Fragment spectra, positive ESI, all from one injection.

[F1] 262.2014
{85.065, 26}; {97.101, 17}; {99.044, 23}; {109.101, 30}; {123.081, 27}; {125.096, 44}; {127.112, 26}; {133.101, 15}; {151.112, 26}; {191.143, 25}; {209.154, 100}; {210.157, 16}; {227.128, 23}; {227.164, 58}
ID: C13H28NO4+; most likely C13H24O4 as [M+NH4]+. No structure assigned. RT 2.9 min.
Assigned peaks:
85.065 C5H9O+ (loss of C8H19NO3)
97.101 C7H13+ (loss of C6H15NO4)
99.044 C5H7O2+ (loss of C8H21NO2)
109.101 C8H13+ (loss of C5H15NO4)
123.081 C8H11O+ (loss of C5H17NO3)
125.096 C8H13O+ (loss of C5H15NO3)
127.112 C8H15O+ (loss of C5H13NO3)
133.101 C10H13+ (loss of C3H15NO4)
151.112 C10H15O+ (loss of C3H13NO3)
191.143 C13H19O+ (loss of H9NO3)
209.154 C13H21O2+ (loss of 2 H2O + NH3)
227.164 C13H23O3+ (loss of H2O + NH3)
Candidates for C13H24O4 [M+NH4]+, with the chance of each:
CC(=O)CCC(O)C1(C)CCC(C(C)(C)O)O1 (11%)
something else (89%)

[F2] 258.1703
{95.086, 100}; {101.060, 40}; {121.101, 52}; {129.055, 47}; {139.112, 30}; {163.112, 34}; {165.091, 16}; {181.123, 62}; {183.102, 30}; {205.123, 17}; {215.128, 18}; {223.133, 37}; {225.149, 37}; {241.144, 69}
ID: The ion is C13H24NO4+. RT 3.2 min.
Assigned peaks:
95.086 C7H11+ (loss of C6H13NO4)
101.060 C5H9O2+ (loss of C8H15NO2)
121.101 C9H13+ (loss of C4H11NO4)
129.055 C6H9O3+ (loss of C7H15NO)
139.112 C9H15O+ (loss of C4H9NO3)
163.112 C11H15O+ (loss of C2H9NO3)
165.091 C10H13O2+ (loss of C3H11NO2)
181.123 C11H17O2+ (loss of C2H7NO2)
183.102 C10H15O3+ (loss of C3H9NO)
205.123 C13H17O2+ (loss of 2 H2O + NH3)
215.128 C11H19O4+ (loss of C2H5N)
223.133 C13H19O3+ (loss of H2O + NH3)
241.144 C13H21O4+ (loss of NH3)

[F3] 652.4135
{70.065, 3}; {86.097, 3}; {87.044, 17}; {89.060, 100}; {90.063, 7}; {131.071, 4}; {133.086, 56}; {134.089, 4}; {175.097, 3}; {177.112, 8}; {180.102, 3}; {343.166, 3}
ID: Level 3: C28H58O15 | [M+NH4]+ | HO-PEG14-OH or isomer | OCCOCCOCCOCCOCCOCCOCCOCCOCCOCCOCCOCCOCCOCCO. RT 3.0 min.
Assigned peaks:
87.044 C4H7O2+
89.060 C4H9O2+
131.071 C6H11O3+
133.086 C6H13O3+
175.097 C8H15O4+
177.112 C8H17O4+

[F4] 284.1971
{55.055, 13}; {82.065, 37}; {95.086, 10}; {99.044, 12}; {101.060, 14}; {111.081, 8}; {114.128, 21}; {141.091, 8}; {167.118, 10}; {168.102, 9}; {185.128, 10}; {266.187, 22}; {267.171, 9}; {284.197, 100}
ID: C14H26N3O3+; most likely C14H25N3O3 as [M+H]+. No structure assigned. RT 2.9 min.
Assigned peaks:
55.055 C4H7+
82.065 C5H8N+
95.086 C7H11+ (loss of C7H15N3O3)
99.044 C5H7O2+ (loss of C9H19N3O)
101.060 C5H9O2+ (loss of C9H17N3O)
111.081 C7H11O+ (loss of C7H15N3O2)
114.128 C7H16N+ (loss of C7H10N2O3)
141.091 C8H13O2+ (loss of C6H13N3O)
167.118 C9H15N2O+ (loss of C5H11NO2)
168.102 C9H14NO2+ (loss of C5H12N2O)
185.128 C9H17N2O2+ (loss of C5H9NO)
266.187 C14H24N3O2+ (loss of H2O)
267.171 C14H23N2O3+ (loss of NH3)
284.197 C14H26N3O3+ precursor

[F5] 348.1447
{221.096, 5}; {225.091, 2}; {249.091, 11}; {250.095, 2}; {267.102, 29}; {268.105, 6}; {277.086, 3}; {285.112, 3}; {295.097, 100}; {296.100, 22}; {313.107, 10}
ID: C18H22NO6+; most likely C18H18O6 as [M+NH4]+. No structure assigned. RT 3.2 min.
Assigned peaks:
221.096 C16H13O+ (loss of C2H9NO5)
249.091 C17H13O2+ (loss of CH9NO4)
267.102 C17H15O3+ (loss of CH7NO3)
295.097 C18H15O4+ (loss of 2 H2O + NH3)
313.107 C18H17O5+ (loss of H2O + NH3)

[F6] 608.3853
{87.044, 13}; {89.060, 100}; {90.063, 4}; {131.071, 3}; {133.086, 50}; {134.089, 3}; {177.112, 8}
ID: [M+NH4]+ of C26H54O14. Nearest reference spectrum HO-PEG13-OH, OCCOCCOCCOCCOCCOCCOCCOCCOCCOCCOCCOCCOCCO; the fit is partial, so an isomer is as likely. RT 2.8 min.
Assigned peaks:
87.044 C4H7O2+
89.060 C4H9O2+
133.086 C6H13O3+
177.112 C8H17O4+

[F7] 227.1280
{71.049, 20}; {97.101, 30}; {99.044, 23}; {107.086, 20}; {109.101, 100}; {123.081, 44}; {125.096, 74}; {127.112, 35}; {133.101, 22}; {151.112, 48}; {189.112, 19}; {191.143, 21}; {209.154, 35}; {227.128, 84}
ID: The ion is C12H19O4+. RT 2.9 min.
Assigned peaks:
71.049 C4H7O+ (loss of C8H12O3)
97.101 C7H13+ (loss of C5H6O4)
99.044 C5H7O2+ (loss of C7H12O2)
107.086 C8H11+ (loss of C4H8O4)
109.101 C8H13+ (loss of C4H6O4)
123.081 C8H11O+ (loss of C4H8O3)
125.096 C8H13O+ (loss of C4H6O3)
127.112 C8H15O+ (loss of C4H4O3)
133.101 C10H13+ (loss of C2H6O4)
151.112 C10H15O+ (loss of C2H4O3)
189.112 C9H17O4+ (loss of C3H2)
227.128 C12H19O4+ precursor

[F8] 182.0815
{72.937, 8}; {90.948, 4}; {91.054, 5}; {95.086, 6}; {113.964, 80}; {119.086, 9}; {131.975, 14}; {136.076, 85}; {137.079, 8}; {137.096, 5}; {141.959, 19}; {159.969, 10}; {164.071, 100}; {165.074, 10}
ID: C9H12NO3+; most likely C9H11NO3 as [M+H]+. No structure assigned. RT 2.9 min.
Assigned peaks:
91.054 C7H7+ (loss of C2H5NO3)
95.086 C7H11+ (loss of C2HNO3)
136.076 C8H10NO+ (loss of CH2O2)
164.071 C9H10NO2+ (loss of H2O)

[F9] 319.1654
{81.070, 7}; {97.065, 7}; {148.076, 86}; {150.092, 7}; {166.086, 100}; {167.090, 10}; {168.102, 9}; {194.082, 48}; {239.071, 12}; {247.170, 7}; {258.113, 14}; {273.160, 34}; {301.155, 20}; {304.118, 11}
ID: C17H23N2O4+; most likely C17H22N2O4 as [M+H]+. No structure assigned. RT 3.2 min.
Assigned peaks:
81.070 C6H9+
97.065 C6H9O+
148.076 C9H10NO+ (loss of C8H13NO3)
150.092 C9H12NO+ (loss of C8H11NO3)
166.086 C9H12NO2+ (loss of C8H11NO2)
168.102 C9H14NO2+ (loss of C8H9NO2)
194.082 C10H12NO3+ (loss of C7H11NO)
247.170 C16H23O2+ (loss of CN2O2)
258.113 C15H16NO3+ (loss of C2H7NO)
273.160 C16H21N2O2+ (loss of CH2O2)
301.155 C17H21N2O3+ (loss of H2O)

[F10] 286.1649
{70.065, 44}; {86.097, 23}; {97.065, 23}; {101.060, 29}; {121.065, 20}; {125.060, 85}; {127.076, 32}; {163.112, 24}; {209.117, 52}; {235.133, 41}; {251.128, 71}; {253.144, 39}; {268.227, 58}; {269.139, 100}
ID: The ion is C14H24NO5+. RT 3.1 min.
Assigned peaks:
97.065 C6H9O+ (loss of C8H15NO4)
101.060 C5H9O2+ (loss of C9H15NO3)
121.065 C8H9O+ (loss of C6H15NO4)
125.060 C7H9O2+ (loss of C7H15NO3)
127.076 C7H11O2+ (loss of C7H13NO3)
163.112 C11H15O+ (loss of C3H9NO4)
209.117 C12H17O3+ (loss of C2H7NO2)
251.128 C14H19O4+ (loss of H2O + NH3)
269.139 C14H21O5+ (loss of NH3)

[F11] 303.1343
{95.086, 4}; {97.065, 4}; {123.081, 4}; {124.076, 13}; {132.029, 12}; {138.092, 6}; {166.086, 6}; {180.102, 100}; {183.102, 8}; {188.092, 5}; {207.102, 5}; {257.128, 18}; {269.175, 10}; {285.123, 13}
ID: Best ion formula, uncertain: C16H19N2O4+. RT 3.3 min.
Assigned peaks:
95.086 C7H11+
97.065 C6H9O+
123.081 C8H11O+ (loss of C8H8N2O3)
124.076 C7H10NO+ (loss of C9H9NO3)
132.029 C4H6NO4+ (loss of C12H13N)
138.092 C8H12NO+ (loss of C8H7NO3)
166.086 C9H12NO2+ (loss of C7H7NO2)
180.102 C10H14NO2+ (loss of C6H5NO2)
183.102 C10H15O3+ (loss of C6H4N2O)
188.092 C8H14NO4+ (loss of C8H5N)
207.102 C12H15O3+ (loss of C4H4N2O)
257.128 C15H17N2O2+ (loss of CH2O2)
285.123 C16H17N2O3+ (loss of H2O)

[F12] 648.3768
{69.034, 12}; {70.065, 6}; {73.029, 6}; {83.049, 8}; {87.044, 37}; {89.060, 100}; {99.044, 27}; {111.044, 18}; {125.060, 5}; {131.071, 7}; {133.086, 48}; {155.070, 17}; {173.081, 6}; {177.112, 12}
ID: C28H58NO15+; most likely C28H54O15 as [M+NH4]+. No structure assigned. RT 2.8 min.
Assigned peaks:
69.034 C4H5O+
73.029 C3H5O2+
83.049 C5H7O+
87.044 C4H7O2+
89.060 C4H9O2+
99.044 C5H7O2+
111.044 C6H7O2+
125.060 C7H9O2+
131.071 C6H11O3+
133.086 C6H13O3+
155.070 C8H11O3+
173.081 C8H13O4+
177.112 C8H17O4+
Candidates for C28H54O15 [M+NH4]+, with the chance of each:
OCCOCCOCCOCCOCCOCCOC1COC2C(OCCOCCOCCOCCOCCO)COC12 (in silico) (14%)
something else (86%)

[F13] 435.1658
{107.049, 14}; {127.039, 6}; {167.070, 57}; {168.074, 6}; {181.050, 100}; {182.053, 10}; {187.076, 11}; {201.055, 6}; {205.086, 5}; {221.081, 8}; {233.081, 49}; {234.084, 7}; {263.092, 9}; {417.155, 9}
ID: C22H27O9+; most likely C22H26O9 as [M+H]+. No structure assigned. Class: Furanoid lignans. RT 3.2 min.
Assigned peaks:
107.049 C7H7O+
127.039 C6H7O3+
167.070 C9H11O3+
181.050 C9H9O4+
187.076 C12H11O2+
201.055 C12H9O3+
205.086 C12H13O3+
221.081 C12H13O4+
233.081 C13H13O4+
263.092 C14H15O5+ (loss of C8H12O4)
417.155 C22H25O8+ (loss of H2O)
Candidates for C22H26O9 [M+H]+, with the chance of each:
Ciwujiatone, COc1cc(C(=O)C2COC(c3cc(OC)c(O)c(OC)c3)C2CO)cc(OC)c1O (45%)
COc1cc(C2OCC3C2COC3(O)c2cc(OC)c(O)c(OC)c2)cc(OC)c1O (in silico) (3%)
something else (52%)

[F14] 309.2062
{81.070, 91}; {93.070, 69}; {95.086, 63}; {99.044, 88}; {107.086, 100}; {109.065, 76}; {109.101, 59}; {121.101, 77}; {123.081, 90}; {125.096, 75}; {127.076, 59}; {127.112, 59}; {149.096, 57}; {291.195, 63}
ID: The ion is C18H29O4+. RT 3.3 min.
Assigned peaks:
81.070 C6H9+
93.070 C7H9+
95.086 C7H11+
99.044 C5H7O2+
107.086 C8H11+
109.065 C7H9O+
109.101 C8H13+
121.101 C9H13+ (loss of C9H16O4)
123.081 C8H11O+ (loss of C10H18O3)
125.096 C8H13O+ (loss of C10H16O3)
127.076 C7H11O2+ (loss of C11H18O2)
127.112 C8H15O+ (loss of C10H14O3)
149.096 C10H13O+ (loss of C8H16O3)
291.195 C18H27O3+ (loss of H2O)

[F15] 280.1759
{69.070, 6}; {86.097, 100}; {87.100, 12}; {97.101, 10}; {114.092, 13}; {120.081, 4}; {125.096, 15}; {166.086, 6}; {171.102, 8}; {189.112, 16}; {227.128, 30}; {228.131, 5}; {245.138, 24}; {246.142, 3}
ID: The ion is C12H26NO6+. RT 3.0 min.
Assigned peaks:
69.070 C5H9+
97.101 C7H13+ (loss of C5H13NO6)
125.096 C8H13O+ (loss of C4H13NO5)
166.086 C9H12NO2+ (loss of C3H14O4)
171.102 C9H15O3+ (loss of C3H11NO3)
189.112 C9H17O4+ (loss of C3H9NO2)
227.128 C12H19O4+ (loss of 2 H2O + NH3)
245.138 C12H21O5+ (loss of H2O + NH3)

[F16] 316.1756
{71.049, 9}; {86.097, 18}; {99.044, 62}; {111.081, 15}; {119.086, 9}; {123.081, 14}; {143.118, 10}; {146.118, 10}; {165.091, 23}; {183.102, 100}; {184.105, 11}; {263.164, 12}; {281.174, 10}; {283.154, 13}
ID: C15H26NO6+; most likely C15H22O6 as [M+NH4]+. No structure assigned. RT 3.0 min.
Assigned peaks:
71.049 C4H7O+
99.044 C5H7O2+
111.081 C7H11O+
119.086 C9H11+ (loss of C6H15NO6)
123.081 C8H11O+ (loss of C7H15NO5)
165.091 C10H13O2+ (loss of C5H13NO4)
183.102 C10H15O3+ (loss of C5H11NO3)

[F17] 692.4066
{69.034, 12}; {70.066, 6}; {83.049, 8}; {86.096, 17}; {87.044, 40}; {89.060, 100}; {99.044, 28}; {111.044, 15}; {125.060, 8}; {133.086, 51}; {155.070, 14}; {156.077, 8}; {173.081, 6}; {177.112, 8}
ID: C30H62NO16+; most likely C30H58O16 as [M+NH4]+. No structure assigned. RT 2.8 min.
Assigned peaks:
69.034 C4H5O+
83.049 C5H7O+
87.044 C4H7O2+
89.060 C4H9O2+
99.044 C5H7O2+
111.044 C6H7O2+
125.060 C7H9O2+
133.086 C6H13O3+
155.070 C8H11O3+
173.081 C8H13O4+
177.112 C8H17O4+
Candidates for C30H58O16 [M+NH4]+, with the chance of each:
OCCOCCOCCOCCOCCOCCOC1COC2C(OCCOCCOCCOCCOCCOCCO)COC12 (in silico) (13%)
O=C(O)CCCCC(=O)OCCOCCOCCOCCOCCOCCOCCOCCOCCOCCOCCOCCO (5%)
O=C(CCCCC(=O)OCCOCCOCCOCCOCCOCCO)OCCOCCOCCOCCOCCOCCO (in silico) (3%)
something else (79%)

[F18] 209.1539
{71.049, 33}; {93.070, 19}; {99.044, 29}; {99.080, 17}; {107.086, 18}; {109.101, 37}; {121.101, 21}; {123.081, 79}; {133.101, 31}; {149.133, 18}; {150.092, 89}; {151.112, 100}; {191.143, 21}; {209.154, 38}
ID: The ion is C13H21O2+. RT 2.8 min.
Assigned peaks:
71.049 C4H7O+ (loss of C9H14O)
93.070 C7H9+ (loss of C6H12O2)
99.044 C5H7O2+ (loss of C8H14)
99.080 C6H11O+ (loss of C7H10O)
107.086 C8H11+ (loss of C5H10O2)
109.101 C8H13+ (loss of C5H8O2)
121.101 C9H13+ (loss of C4H8O2)
123.081 C8H11O+ (loss of C5H10O)
133.101 C10H13+ (loss of C3H8O2)
149.133 C11H17+ (loss of C2H4O2)
151.112 C10H15O+ (loss of C3H6O)
191.143 C13H19O+ (loss of H2O)
209.154 C13H21O2+ precursor

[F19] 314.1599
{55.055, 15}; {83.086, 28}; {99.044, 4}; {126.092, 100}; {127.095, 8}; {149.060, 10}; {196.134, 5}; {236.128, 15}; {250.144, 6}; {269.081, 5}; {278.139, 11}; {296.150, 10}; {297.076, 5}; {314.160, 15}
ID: C15H24NO6+; most likely C15H23NO6 as [M+H]+. No structure assigned. RT 3.1 min.
Assigned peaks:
55.055 C4H7+
83.086 C6H11+
99.044 C5H7O2+
126.092 C7H12NO+ (loss of C8H12O5)
149.060 C9H9O2+ (loss of C6H15NO4)
196.134 C11H18NO2+ (loss of C4H6O4)
236.128 C13H18NO3+ (loss of C2H6O3)
250.144 C14H20NO3+ (loss of CH2O2 + H2O)
278.139 C15H20NO4+ (loss of 2 H2O)
296.150 C15H22NO5+ (loss of H2O)
314.160 C15H24NO6+ precursor

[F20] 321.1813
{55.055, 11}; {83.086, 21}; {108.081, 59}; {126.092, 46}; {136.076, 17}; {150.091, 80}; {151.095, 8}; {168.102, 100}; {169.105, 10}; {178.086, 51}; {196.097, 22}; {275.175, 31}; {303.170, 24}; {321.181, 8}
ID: The ion is C17H25N2O4+. RT 3.3 min.
Assigned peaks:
55.055 C4H7+
83.086 C6H11+
108.081 C7H10N+
126.092 C7H12NO+ (loss of C10H13NO3)
136.076 C8H10NO+ (loss of C9H15NO3)
150.091 C9H12NO+ (loss of C8H13NO3)
168.102 C9H14NO2+ (loss of C8H11NO2)
178.086 C10H12NO2+ (loss of C7H13NO2)
196.097 C10H14NO3+ (loss of C7H11NO)
275.175 C16H23N2O2+ (loss of CH2O2)
303.170 C17H23N2O3+ (loss of H2O)
321.181 C17H25N2O4+ precursor

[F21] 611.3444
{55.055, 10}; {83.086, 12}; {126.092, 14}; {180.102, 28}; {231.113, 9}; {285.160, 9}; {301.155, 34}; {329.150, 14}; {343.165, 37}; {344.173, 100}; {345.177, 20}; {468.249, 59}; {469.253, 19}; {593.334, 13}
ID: C33H47N4O7+; most likely C33H46N4O7 as [M+H]+. No structure assigned. Class: Tetrapyrroles and derivatives. RT 3.3 min.
Assigned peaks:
55.055 C4H7+
83.086 C6H11+
126.092 C7H12NO+
180.102 C10H14NO2+
231.113 C13H15N2O2+
285.160 C17H21N2O2+
301.155 C17H21N2O3+
329.150 C18H21N2O4+
343.165 C19H23N2O4+
344.173 C19H24N2O4+•
468.249 C26H34N3O5+ (loss of C7H13NO2)
593.334 C33H45N4O6+ (loss of H2O)

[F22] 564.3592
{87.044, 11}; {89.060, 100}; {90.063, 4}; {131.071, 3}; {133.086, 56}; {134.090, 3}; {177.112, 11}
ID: Neutral formula C24H50O13 ([M+NH4]+); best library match dodecaethylene glycol, SMILES OCCOCCOCCOCCOCCOCCOCCOCCOCCOCCOCCOCCO. (Organooxygen compounds). RT 2.9 min.
Assigned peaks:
87.044 C4H7O2+
89.060 C4H9O2+ from *CCOCCO
131.071 C6H11O3+
133.086 C6H13O3+ from *CCOCCOCCO
177.112 C8H17O4+ from *CCOCCOCCOCCO

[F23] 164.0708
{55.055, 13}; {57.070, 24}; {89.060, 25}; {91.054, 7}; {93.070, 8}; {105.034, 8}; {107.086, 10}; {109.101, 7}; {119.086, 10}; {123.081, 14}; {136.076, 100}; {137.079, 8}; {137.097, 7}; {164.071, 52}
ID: The ion is C9H10NO2+. RT 3.2 min.
Assigned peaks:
55.055 C4H7+ (loss of C5H3NO2)
91.054 C7H7+ (loss of C2H3NO2)
93.070 C7H9+ (loss of C2HNO2)
105.034 C7H5O+ (loss of C2H5NO)
136.076 C8H10NO+ (loss of CO)
164.071 C9H10NO2+ precursor
Candidates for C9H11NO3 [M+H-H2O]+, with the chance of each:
Tyrosine, NC(Cc1ccc(O)cc1)C(=O)O (15%)
something else (85%)

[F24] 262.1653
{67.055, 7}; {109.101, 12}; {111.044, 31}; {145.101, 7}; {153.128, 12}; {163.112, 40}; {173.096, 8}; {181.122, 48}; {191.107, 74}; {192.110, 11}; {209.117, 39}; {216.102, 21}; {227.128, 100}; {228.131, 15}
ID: C12H24NO5+; most likely C12H20O5 as [M+NH4]+. No structure assigned. RT 3.3 min.
Assigned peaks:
67.055 C5H7+ (loss of C7H17NO5)
109.101 C8H13+ (loss of C4H11NO5)
111.044 C6H7O2+ (loss of C6H17NO3)
145.101 C11H13+ (loss of CH11NO5)
153.128 C10H17O+ (loss of C2H7NO4)
163.112 C11H15O+ (loss of CH9NO4)
173.096 C12H13O+ (loss of H11NO4)
181.122 C11H17O2+ (loss of CH7NO3)
191.107 C12H15O2+ (loss of H9NO3)
209.117 C12H17O3+ (loss of 2 H2O + NH3)
227.128 C12H19O4+ (loss of H2O + NH3)
Candidates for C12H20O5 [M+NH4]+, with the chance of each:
4-Oxododecanedioic acid, O=C(O)CCCCCCCC(=O)CCC(=O)O (30%)
6-Oxododecanedioic acid, O=C(O)CCCCCC(=O)CCCCC(=O)O (4%)
something else (66%)

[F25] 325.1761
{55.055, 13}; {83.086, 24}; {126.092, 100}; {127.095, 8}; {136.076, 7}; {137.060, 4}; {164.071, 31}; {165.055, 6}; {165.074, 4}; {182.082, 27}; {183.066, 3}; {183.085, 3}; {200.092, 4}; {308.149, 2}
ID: Best ion formula, uncertain: C16H25N2O5+. RT 2.7 min.
Assigned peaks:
55.055 C4H7+
83.086 C6H11+
126.092 C7H12NO+ (loss of C9H13NO4)
136.076 C8H10NO+ (loss of C8H15NO4)
164.071 C9H10NO2+ (loss of C7H15NO3)
165.055 C9H9O3+ (loss of C7H16N2O2)
182.082 C9H12NO3+ (loss of C7H13NO2)

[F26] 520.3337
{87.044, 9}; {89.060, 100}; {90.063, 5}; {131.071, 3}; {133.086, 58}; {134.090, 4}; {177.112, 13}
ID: undecaethylene glycol, C22H46O12, [M+NH4]+, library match (level 2). SMILES C(COCCO)OCCOCCOCCOCCOCCOCCOCCOCCOCCO. (Organooxygen compounds). RT 2.8 min.
Assigned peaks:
87.044 C4H7O2+
89.060 C4H9O2+ from *CCOCCO
131.071 C6H11O3+
133.086 C6H13O3+ from *CCOCCOCCO
177.112 C8H17O4+ from *CCOCCOCCOCCO

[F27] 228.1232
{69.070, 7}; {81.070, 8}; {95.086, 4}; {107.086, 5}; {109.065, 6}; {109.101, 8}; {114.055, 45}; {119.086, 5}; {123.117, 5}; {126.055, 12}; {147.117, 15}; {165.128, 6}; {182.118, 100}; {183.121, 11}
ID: C11H18NO4+; most likely C11H17NO4 as [M+H]+. No structure assigned. Class: Carboxylic acids and derivatives. RT 3.1 min.
Assigned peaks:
69.070 C5H9+ (loss of C6H9NO4)
81.070 C6H9+ (loss of C5H9NO4)
95.086 C7H11+ (loss of C4H7NO4)
107.086 C8H11+ (loss of C3H7NO4)
109.065 C7H9O+ (loss of C4H9NO3)
109.101 C8H13+ (loss of C3H5NO4)
114.055 C5H8NO2+ (loss of C6H10O2)
119.086 C9H11+ (loss of C2H7NO4)
123.117 C9H15+ (loss of C2H3NO4)
126.055 C6H8NO2+ (loss of C5H10O2)
182.118 C10H16NO2+ (loss of CH2O2)
Candidates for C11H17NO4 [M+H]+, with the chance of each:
CCC(C)C(C(=O)O)N1C(=O)CC(C)C1=O (20%)
something else (80%)

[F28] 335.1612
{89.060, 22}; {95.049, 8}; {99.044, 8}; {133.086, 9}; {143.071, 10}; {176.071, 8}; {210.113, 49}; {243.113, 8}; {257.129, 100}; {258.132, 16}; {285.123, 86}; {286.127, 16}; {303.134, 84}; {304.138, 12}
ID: C17H23N2O5+; most likely C17H22N2O5 as [M+H]+. No structure assigned. RT 3.3 min.
Assigned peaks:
95.049 C6H7O+
99.044 C5H7O2+
143.071 C7H11O3+ (loss of C10H12N2O2)
176.071 C10H10NO2+ (loss of C7H13NO3)
210.113 C11H16NO3+ (loss of C6H7NO2)
243.113 C14H15N2O2+ (loss of C3H8O3)
257.129 C15H17N2O2+ (loss of C2H6O3)
285.123 C16H17N2O3+ (loss of CH6O2)
303.134 C16H19N2O4+ (loss of CH4O)

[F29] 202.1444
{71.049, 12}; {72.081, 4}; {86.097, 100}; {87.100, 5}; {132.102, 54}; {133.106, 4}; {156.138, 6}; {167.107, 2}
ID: C10H20NO3+; most likely C10H19NO3 as [M+H]+. No structure assigned. Class: Carboxylic acids and derivatives. RT 3.2 min.
Assigned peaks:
71.049 C4H7O+ (loss of C6H13NO2)
86.097 C5H12N+ (loss of C5H8O3)
132.102 C6H14NO2+ (loss of C4H6O)
156.138 C9H18NO+ (loss of CH2O2)

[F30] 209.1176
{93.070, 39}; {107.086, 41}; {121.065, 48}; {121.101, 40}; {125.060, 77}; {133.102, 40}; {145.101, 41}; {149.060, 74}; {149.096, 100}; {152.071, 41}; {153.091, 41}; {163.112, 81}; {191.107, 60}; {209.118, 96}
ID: The ion is C12H17O3+. RT 3.1 min.
Assigned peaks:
93.070 C7H9+ (loss of C5H8O3)
107.086 C8H11+ (loss of C4H6O3)
121.065 C8H9O+ (loss of C4H8O2)
121.101 C9H13+ (loss of C3H4O3)
125.060 C7H9O2+ (loss of C5H8O)
133.102 C10H13+ (loss of C2H4O3)
145.101 C11H13+ (loss of CH2O2 + H2O)
149.060 C9H9O2+ (loss of C3H8O)
149.096 C10H13O+ (loss of C2H4O2)
153.091 C9H13O2+ (loss of C3H4O)
163.112 C11H15O+ (loss of CH2O2)
191.107 C12H15O2+ (loss of H2O)
209.118 C12H17O3+ precursor

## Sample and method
Sample origin: Homo sapiens
Mass spectrometer: Q Exactive
Study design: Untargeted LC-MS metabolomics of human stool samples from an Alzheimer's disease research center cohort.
Material: stool
Title: U19 Stanford ADRC Samples
Accession: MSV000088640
